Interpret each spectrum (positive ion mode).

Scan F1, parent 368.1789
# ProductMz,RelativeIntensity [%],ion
368.1748,3,
237.1428,4,
236.1395,100,C12H18N3O2+ loss of C5H8O4
218.1290,44,C12H16N3O+ loss of C5H10O5
148.0505,5,C7H6N3O+
Result: Ion C17H26N3O6+, likely [M+H]+ of C17H25N3O6; structure open. Class: Pyrimidine nucleosides. Eluted at 2.4 min.
Chance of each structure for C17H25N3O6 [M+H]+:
0.15 CCCCCC(O)c1cnc2ccn(C3OC(CO)C(O)C3O)c(=O)n12 (in silico)
0.85 not listed

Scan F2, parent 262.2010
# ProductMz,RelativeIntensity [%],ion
227.1643,100,C13H23O3+ loss of H2O + NH3
209.1536,75,C13H21O2+ loss of 2 H2O + NH3
191.1430,24,C13H19O+ loss of H9NO3
173.1326,12,C13H17+ loss of H11NO4
169.1223,13,C10H17O2+ loss of C3H11NO2
167.1431,9,C11H19O+ loss of C2H9NO3
151.1118,40,C10H15O+ loss of C3H13NO3
149.1325,11,C11H17+ loss of C2H11NO4
133.1011,10,
127.1117,92,C8H15O+ loss of C5H13NO3
127.0754,12,C7H11O2+ loss of C6H17NO2
123.0804,24,
121.1012,7,
109.1012,89,C8H13+ loss of C5H15NO4
99.0805,12,C6H11O+ loss of C7H17NO3
99.0441,12,C5H7O2+ loss of C8H21NO2
85.0649,8,C5H9O+ loss of C8H19NO3
71.0494,16,C4H7O+ loss of C9H21NO3
Result: Ion C13H28NO4+, likely [M+NH4]+ of C13H24O4; structure open. Eluted at 2.5 min.
Chance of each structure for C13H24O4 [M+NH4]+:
0.11 CC(=O)CCC(O)C1(C)CCC(C(C)(C)O)O1
0.89 not listed

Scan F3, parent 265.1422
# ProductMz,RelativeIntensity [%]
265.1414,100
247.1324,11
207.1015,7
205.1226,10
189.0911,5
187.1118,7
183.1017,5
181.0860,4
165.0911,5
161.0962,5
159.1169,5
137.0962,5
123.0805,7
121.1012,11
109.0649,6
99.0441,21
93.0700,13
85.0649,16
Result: Unknown. Eluted at 2.4 min.

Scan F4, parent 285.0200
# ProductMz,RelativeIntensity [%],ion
285.0204,12,C10H10ClN4O2S+ (precursor)
267.1702,8,
157.0150,3,
156.0114,100,C6H6NO2S+ loss of C4H4ClN3
130.0167,4,C4H5ClN3+ loss of C6H5NO2S
112.0869,46,
110.0601,3,C6H8NO+ loss of C4H2ClN3OS
108.0444,35,C6H6NO+ loss of C4H4ClN3OS
92.0495,18,C6H6N+ loss of C4H4ClN3O2S
70.0655,50,
68.0498,3,C4H6N+
Result: Tentative: Sulfachloropyridazine (C10H9ClN4O2S, [M+H]+), Clc1ccc(NS(=O)(=O)c2ccc(N)cc2)nn1, or a close isomer. Could also be Sulfaclozine (Nc1ccc(S(=O)(=O)Nc2cncc(Cl)n2)cc1). Compound class: Benzenoids / Benzene and substituted derivatives. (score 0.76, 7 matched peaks). Eluted at 2.4 min.

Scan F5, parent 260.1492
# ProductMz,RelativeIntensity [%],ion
243.1227,61,C12H19O5+ loss of NH3
225.1480,17,
225.1126,27,C12H17O4+ loss of H2O + NH3
207.1374,28,
207.1017,100,C12H15O3+ loss of 2 H2O + NH3
189.0910,13,C12H13O2+ loss of H9NO3
183.1016,81,C10H15O3+ loss of C2H7NO2
179.1067,35,C11H15O2+ loss of CH7NO3
167.1068,13,C10H15O2+ loss of C2H7NO3
165.0911,23,C10H13O2+ loss of C2H9NO3
161.0962,18,C11H13O+ loss of CH9NO4
149.0962,19,
147.0804,15,C10H11O+ loss of C2H11NO4
143.1067,63,C8H15O2+ loss of C4H7NO3
125.0961,31,
123.0805,19,
119.0855,15,C9H11+ loss of C3H11NO5
99.0441,24,C5H7O2+ loss of C7H15NO3
Result: Ion C12H22NO5+, likely [M+NH4]+ of C12H18O5; structure open. Eluted at 2.4 min.

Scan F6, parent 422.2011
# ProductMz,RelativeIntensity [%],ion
225.1123,22,C12H17O4+ loss of C6H15NO6
208.1049,4,
207.1017,93,C12H15O3+
189.0910,29,C12H13O2+
179.1067,7,C11H15O2+
165.0911,100,C10H13O2+
163.1119,7,C11H15O+
161.0962,78,C11H13O+
147.0805,9,C10H11O+
143.0855,5,C11H11+
137.0961,34,C9H13O+
133.1011,5,
109.1013,6,C8H13+
109.0648,4,
107.0491,5,C7H7O+
99.0441,10,C5H7O2+
85.0285,4,C4H5O2+
81.0701,4,
Result: Ion C18H32NO10+, likely [M+NH4]+ of C18H28O10; structure open. Eluted at 2.4 min.
Chance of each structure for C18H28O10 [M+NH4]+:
0.06 CC(=CC=CCC(C)C(O)CC(=O)O)C(=O)OC1OC(CO)C(O)C(O)C1O
0.04 CC(=CC=CCC(C)C(CC(=O)O)OC1OC(CO)C(O)C(O)C1O)C(=O)O
0.90 not listed

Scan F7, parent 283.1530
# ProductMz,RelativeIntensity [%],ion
283.1512,50,C15H23O5+ (precursor)
265.1430,85,C15H21O4+ loss of H2O
247.1327,40,C15H19O3+ loss of 2 H2O
225.1120,32,C12H17O4+ loss of C3H6O
207.1015,21,C12H15O3+ loss of C3H8O2
205.1225,28,C13H17O2+ loss of C2H6O3
183.1018,30,C10H15O3+ loss of C5H8O2
165.0911,28,C10H13O2+ loss of C5H10O3
137.0961,17,C9H13O+ loss of C6H10O4
123.0804,27,
123.0417,67,
109.0648,26,C7H9O+ loss of C8H14O4
101.0597,16,C5H9O2+ loss of C10H14O3
99.0441,100,C5H7O2+ loss of C10H16O3
95.0856,16,C7H11+ loss of C8H12O5
95.0492,19,C6H7O+ loss of C9H16O4
93.0699,23,C7H9+ loss of C8H14O5
85.0649,17,C5H9O+ loss of C10H14O4
Result: Composition C15H23O5+; not identified further. This ion alone may not settle the call. Eluted at 2.4 min.

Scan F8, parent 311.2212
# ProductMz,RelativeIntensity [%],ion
189.1274,39,
173.1175,59,C9H17O3+ loss of C9H14O
169.1224,29,C10H17O2+ loss of C8H14O2
165.1275,29,C11H17O+ loss of C7H14O3
165.0911,29,C10H13O2+ loss of C8H18O2
155.1067,56,C9H15O2+ loss of C9H16O2
149.0962,27,
127.1118,45,C8H15O+ loss of C10H16O3
125.0961,100,
123.0805,54,
121.1012,25,
109.1013,55,C8H13+
109.0648,31,C7H9O+
107.0856,43,C8H11+
99.0441,55,C5H7O2+
95.0856,32,C7H11+
93.0700,30,C7H9+
71.0495,31,C4H7O+
Result: Composition C18H31O4+; not identified further. Eluted at 2.4 min.

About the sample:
Sample origin: Homo sapiens
MS platform: Q Exactive
This injection: clinical group: healthy; material: feces; extract: ethanol-water (9:1); method: C18 positive ESI, Q Exactive
Dataset: Amerindians UrbanizationGradient
